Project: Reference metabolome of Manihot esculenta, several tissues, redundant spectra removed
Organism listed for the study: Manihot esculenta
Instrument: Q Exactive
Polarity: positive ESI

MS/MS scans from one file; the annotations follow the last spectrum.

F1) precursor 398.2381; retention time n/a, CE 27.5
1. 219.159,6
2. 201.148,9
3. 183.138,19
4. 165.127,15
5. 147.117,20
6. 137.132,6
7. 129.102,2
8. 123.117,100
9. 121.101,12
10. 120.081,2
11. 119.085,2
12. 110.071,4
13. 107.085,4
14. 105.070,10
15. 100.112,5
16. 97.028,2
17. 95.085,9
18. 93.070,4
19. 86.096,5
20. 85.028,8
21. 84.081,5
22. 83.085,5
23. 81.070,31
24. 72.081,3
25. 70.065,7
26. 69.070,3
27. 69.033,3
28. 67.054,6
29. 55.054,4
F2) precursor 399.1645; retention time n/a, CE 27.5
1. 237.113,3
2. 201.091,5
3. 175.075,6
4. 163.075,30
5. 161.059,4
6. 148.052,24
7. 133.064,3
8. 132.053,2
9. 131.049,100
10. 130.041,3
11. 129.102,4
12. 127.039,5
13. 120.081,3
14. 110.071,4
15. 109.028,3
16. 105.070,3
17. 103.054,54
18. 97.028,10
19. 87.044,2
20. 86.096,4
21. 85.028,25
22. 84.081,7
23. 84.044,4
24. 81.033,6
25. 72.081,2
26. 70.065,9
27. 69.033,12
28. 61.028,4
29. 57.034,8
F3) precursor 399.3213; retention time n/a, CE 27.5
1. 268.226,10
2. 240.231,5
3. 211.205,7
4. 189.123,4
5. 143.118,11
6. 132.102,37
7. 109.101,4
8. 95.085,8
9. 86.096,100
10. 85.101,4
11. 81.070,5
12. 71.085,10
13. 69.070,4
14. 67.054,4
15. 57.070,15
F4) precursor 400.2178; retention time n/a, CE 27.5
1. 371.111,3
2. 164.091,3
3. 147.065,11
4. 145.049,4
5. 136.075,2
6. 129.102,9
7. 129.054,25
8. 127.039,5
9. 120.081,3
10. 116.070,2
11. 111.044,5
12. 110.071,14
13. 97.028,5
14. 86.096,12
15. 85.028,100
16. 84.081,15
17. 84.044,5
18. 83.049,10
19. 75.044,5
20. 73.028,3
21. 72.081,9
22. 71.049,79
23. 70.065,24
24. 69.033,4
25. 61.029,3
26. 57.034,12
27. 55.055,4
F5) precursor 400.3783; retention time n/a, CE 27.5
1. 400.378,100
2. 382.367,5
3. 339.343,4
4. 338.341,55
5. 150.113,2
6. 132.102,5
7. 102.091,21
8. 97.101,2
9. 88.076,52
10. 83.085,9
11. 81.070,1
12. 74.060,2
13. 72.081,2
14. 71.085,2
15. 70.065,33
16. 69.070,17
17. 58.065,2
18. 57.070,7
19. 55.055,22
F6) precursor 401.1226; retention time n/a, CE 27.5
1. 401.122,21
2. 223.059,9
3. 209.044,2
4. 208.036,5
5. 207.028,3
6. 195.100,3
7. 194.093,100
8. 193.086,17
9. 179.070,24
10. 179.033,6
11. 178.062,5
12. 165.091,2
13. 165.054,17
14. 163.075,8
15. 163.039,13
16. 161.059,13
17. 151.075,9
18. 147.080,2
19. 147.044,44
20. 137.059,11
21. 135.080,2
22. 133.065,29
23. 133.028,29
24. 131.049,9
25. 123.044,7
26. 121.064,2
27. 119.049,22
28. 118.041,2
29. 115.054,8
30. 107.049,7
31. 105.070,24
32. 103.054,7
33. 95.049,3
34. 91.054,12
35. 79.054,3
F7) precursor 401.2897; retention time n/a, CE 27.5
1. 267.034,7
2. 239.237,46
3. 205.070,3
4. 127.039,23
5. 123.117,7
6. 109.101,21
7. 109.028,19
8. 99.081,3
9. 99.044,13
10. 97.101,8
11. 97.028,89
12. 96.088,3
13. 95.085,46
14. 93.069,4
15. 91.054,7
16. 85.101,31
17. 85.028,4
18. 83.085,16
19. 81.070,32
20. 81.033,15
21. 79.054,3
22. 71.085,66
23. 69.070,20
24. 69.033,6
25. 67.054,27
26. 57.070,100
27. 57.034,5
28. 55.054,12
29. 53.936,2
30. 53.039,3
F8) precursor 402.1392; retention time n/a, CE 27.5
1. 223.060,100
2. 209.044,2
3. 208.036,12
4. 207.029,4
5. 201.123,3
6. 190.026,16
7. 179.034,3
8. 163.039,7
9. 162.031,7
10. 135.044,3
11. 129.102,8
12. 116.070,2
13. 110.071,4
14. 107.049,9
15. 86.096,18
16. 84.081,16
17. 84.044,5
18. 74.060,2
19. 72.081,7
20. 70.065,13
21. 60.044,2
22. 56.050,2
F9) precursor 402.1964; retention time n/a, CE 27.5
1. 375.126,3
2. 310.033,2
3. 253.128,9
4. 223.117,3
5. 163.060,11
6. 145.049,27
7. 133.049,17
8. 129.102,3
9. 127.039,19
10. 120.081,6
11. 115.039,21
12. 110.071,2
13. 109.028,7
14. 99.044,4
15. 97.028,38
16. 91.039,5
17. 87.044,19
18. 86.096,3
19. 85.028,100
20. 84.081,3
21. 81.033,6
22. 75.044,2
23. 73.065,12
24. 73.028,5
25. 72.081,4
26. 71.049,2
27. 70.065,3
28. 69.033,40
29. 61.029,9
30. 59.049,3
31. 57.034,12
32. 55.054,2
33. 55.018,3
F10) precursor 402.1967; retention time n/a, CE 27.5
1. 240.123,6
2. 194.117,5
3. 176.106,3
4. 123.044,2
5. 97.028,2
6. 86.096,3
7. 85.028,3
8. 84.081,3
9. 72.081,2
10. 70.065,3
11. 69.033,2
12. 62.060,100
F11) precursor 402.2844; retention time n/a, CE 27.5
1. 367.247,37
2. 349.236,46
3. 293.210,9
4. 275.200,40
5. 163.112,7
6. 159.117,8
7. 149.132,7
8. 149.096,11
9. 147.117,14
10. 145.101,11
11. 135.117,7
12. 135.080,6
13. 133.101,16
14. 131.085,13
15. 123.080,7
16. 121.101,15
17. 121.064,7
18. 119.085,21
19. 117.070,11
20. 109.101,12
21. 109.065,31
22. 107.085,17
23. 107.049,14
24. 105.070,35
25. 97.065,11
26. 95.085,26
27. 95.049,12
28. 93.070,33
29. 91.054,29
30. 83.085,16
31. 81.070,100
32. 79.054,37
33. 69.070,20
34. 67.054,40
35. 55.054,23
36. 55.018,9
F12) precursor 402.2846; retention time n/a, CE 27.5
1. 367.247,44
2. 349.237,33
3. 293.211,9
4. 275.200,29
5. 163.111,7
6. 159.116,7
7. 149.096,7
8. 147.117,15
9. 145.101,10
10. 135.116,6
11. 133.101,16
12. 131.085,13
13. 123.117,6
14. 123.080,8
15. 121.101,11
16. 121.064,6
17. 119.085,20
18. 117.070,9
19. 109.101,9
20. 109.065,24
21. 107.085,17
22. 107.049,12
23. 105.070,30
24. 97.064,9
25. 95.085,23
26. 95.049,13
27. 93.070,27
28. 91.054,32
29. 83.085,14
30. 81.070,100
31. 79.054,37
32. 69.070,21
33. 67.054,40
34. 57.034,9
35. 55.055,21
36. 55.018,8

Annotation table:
F1 (398.2381): C17H36NO9+; most likely C17H32O9 as [M+NH4]+. No structure assigned. Likely class: Fatty Acyls. (p = 0.99).
Peak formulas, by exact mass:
- 55.054: C4H7+
- 67.054: C5H7+
- 81.070: C6H9+
- 83.085: C6H11+
- 85.028: C4H5O2+
- 95.085: C7H11+
- 105.070: C8H9+
- 121.101: C9H13+
- 123.117: C9H15+
- 137.132: C10H17+
- 147.117: C11H15+
- 165.127: C11H17O+
- 183.138: C11H19O2+
- 201.148: C11H21O3+
- 219.159: C11H23O4+
F2 (399.1645): Ion formula C19H27O9+; adduct and structure open. (p = 1.00).
Peak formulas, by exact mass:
- 57.034: C3H5O+
- 69.033: C4H5O+
- 81.033: C5H5O+
- 85.028: C4H5O2+
- 97.028: C5H5O2+
- 103.054: C8H7+
- 127.039: C6H7O3+
- 131.049: C9H7O+
- 148.052: C9H8O2+•
- 161.059: C10H9O2+
- 163.075: C10H11O2+
- 175.075: C11H11O2+
- 201.091: C13H13O2+
F3 (399.3213): C22H43N2O4+; most likely C22H42N2O4 as [M+H]+. No structure assigned. Likely class: Carboxylic acids and derivatives. (p = 0.99).
Peak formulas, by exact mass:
- 57.070: C4H9+
- 69.070: C5H9+
- 71.085: C5H11+
- 81.070: C6H9+
- 85.101: C6H13+
- 86.096: C5H12N+
- 95.085: C7H11+
- 109.101: C8H13+
- 132.102: C6H14NO2+
- 143.118: C7H15N2O+
- 211.205: C14H27O+
- 240.231: C15H30NO+
- 268.226: C16H30NO2+
F4 (400.2178): Ion formula C16H34NO10+; adduct and structure open.
Peak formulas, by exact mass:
- 55.055: C4H7+
- 57.034: C3H5O+
- 69.033: C4H5O+
- 71.049: C4H7O+
- 75.044: C3H7O2+
- 83.049: C5H7O+
- 85.028: C4H5O2+
- 97.028: C5H5O2+
- 111.044: C6H7O2+
- 127.039: C6H7O3+
- 129.054: C6H9O3+
- 145.049: C6H9O4+
- 147.065: C6H11O4+
F5 (400.3783): C24H50NO3+; most likely C24H49NO3 as [M+H]+. No structure assigned. Likely class: Organonitrogen compounds.
Peak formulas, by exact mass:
- 55.055: C4H7+
- 57.070: C4H9+
- 69.070: C5H9+
- 70.065: C4H8N+
- 83.085: C6H11+
- 88.076: C4H10NO+
- 102.091: C5H12NO+
- 132.102: C6H14NO2+
- 338.341: C22H44NO+
- 382.367: C24H48NO2+
- 400.378: C24H50NO3+ precursor
Ranked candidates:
- CCCCCCCCC=CCCCCCCCCN(CCO)CCOCCO as [M+H]+: 34%
- tris(2-hydroxyethyl)-[(Z)-octadec-9-enyl]azanium, CCCCCCCCC=CCCCCCCCC[N+](CCO)(CCO)CCO as [M]+: 4%
- other: 62%
F6 (401.1226): C21H21O8+; most likely C21H20O8 as [M+H]+. No structure assigned. (p = 0.98).
Peak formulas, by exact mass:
- 91.054: C7H7+
- 103.054: C8H7+
- 105.070: C8H9+
- 107.049: C7H7O+
- 115.054: C9H7+
- 119.049: C8H7O+
- 123.044: C7H7O2+
- 131.049: C9H7O+
- 133.028: C8H5O2+
- 133.065: C9H9O+
- 137.059: C8H9O2+
- 147.044: C9H7O2+
- 151.075: C9H11O2+
- 161.059: C10H9O2+
- 163.039: C9H7O3+
- 163.075: C10H11O2+
- 165.054: C9H9O3+
- 179.033: C9H7O4+
- 179.070: C10H11O3+
- 193.086: C11H13O3+
- 194.093: C11H14O3+•
- 223.059: C11H11O5+
- 401.122: C21H21O8+ precursor
F7 (401.2897): Ion formula C22H41O6+; adduct and structure open.
Peak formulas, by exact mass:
- 55.054: C4H7+
- 57.034: C3H5O+
- 57.070: C4H9+
- 67.054: C5H7+
- 69.033: C4H5O+
- 69.070: C5H9+
- 71.085: C5H11+
- 81.033: C5H5O+
- 81.070: C6H9+
- 83.085: C6H11+
- 85.101: C6H13+
- 91.054: C7H7+
- 93.069: C7H9+
- 95.085: C7H11+
- 97.028: C5H5O2+
- 97.101: C7H13+
- 99.044: C5H7O2+
- 109.028: C6H5O2+
- 109.101: C8H13+
- 123.117: C9H15+
- 127.039: C6H7O3+
- 239.237: C16H31O+
F8 (402.1392): Ion formula C17H24NO10+; adduct and structure open. Likely class: Coumarins and derivatives.
Peak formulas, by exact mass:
- 107.049: C7H7O+
- 163.039: C9H7O3+
- 190.026: C10H6O4+•
- 207.029: C10H7O5+
- 208.036: C10H8O5+•
- 223.060: C11H11O5+
F9 (402.1964): C15H32NO11+; most likely C15H28O11 as [M+NH4]+. No structure assigned. (p = 0.96).
Peak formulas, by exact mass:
- 57.034: C3H5O+
- 61.029: C2H5O2+
- 69.033: C4H5O+
- 73.028: C3H5O2+
- 73.065: C4H9O+
- 81.033: C5H5O+
- 85.028: C4H5O2+
- 87.044: C4H7O2+
- 91.039: C3H7O3+
- 97.028: C5H5O2+
- 99.044: C5H7O2+
- 109.028: C6H5O2+
- 115.039: C5H7O3+
- 127.039: C6H7O3+
- 133.049: C5H9O4+
- 145.049: C6H9O4+
- 163.060: C6H11O5+
- 253.128: C10H21O7+
F10 (402.1967): Formula only (level 4): ion C15H32NO11+; adduct uncertain.
Peak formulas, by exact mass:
- 194.117: C11H16NO2+
- 240.123: C12H18NO4+
F11 (402.2844): C21H40NO6+; most likely C21H36O6 as [M+NH4]+. No structure assigned. (p = 0.97).
Peak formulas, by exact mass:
- 55.018: C3H3O+
- 55.054: C4H7+
- 67.054: C5H7+
- 69.070: C5H9+
- 79.054: C6H7+
- 81.070: C6H9+
- 83.085: C6H11+
- 91.054: C7H7+
- 93.070: C7H9+
- 95.049: C6H7O+
- 95.085: C7H11+
- 97.065: C6H9O+
- 105.070: C8H9+
- 107.049: C7H7O+
- 107.085: C8H11+
- 109.065: C7H9O+
- 109.101: C8H13+
- 117.070: C9H9+
- 119.085: C9H11+
- 121.064: C8H9O+
- 121.101: C9H13+
- 123.080: C8H11O+
- 131.085: C10H11+
- 133.101: C10H13+
- 135.080: C9H11O+
- 135.117: C10H15+
- 145.101: C11H13+
- 147.117: C11H15+
- 149.096: C10H13O+
- 149.132: C11H17+
- 159.117: C12H15+
- 163.112: C11H15O+
- 275.200: C18H27O2+
- 293.210: C18H29O3+
- 349.236: C21H33O4+
- 367.247: C21H35O5+
F12 (402.2846): C21H40NO6+; most likely C21H36O6 as [M+NH4]+. No structure assigned. (p = 0.98).
Peak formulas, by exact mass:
- 55.018: C3H3O+
- 55.055: C4H7+
- 57.034: C3H5O+
- 67.054: C5H7+
- 69.070: C5H9+
- 79.054: C6H7+
- 81.070: C6H9+
- 83.085: C6H11+
- 91.054: C7H7+
- 93.070: C7H9+
- 95.049: C6H7O+
- 95.085: C7H11+
- 97.064: C6H9O+
- 105.070: C8H9+
- 107.049: C7H7O+
- 107.085: C8H11+
- 109.065: C7H9O+
- 109.101: C8H13+
- 117.070: C9H9+
- 119.085: C9H11+
- 121.064: C8H9O+
- 121.101: C9H13+
- 123.080: C8H11O+
- 123.117: C9H15+
- 131.085: C10H11+
- 133.101: C10H13+
- 135.116: C10H15+
- 145.101: C11H13+
- 147.117: C11H15+
- 149.096: C10H13O+
- 159.116: C12H15+
- 163.111: C11H15O+
- 275.200: C18H27O2+
- 293.211: C18H29O3+
- 349.237: C21H33O4+
- 367.247: C21H35O5+
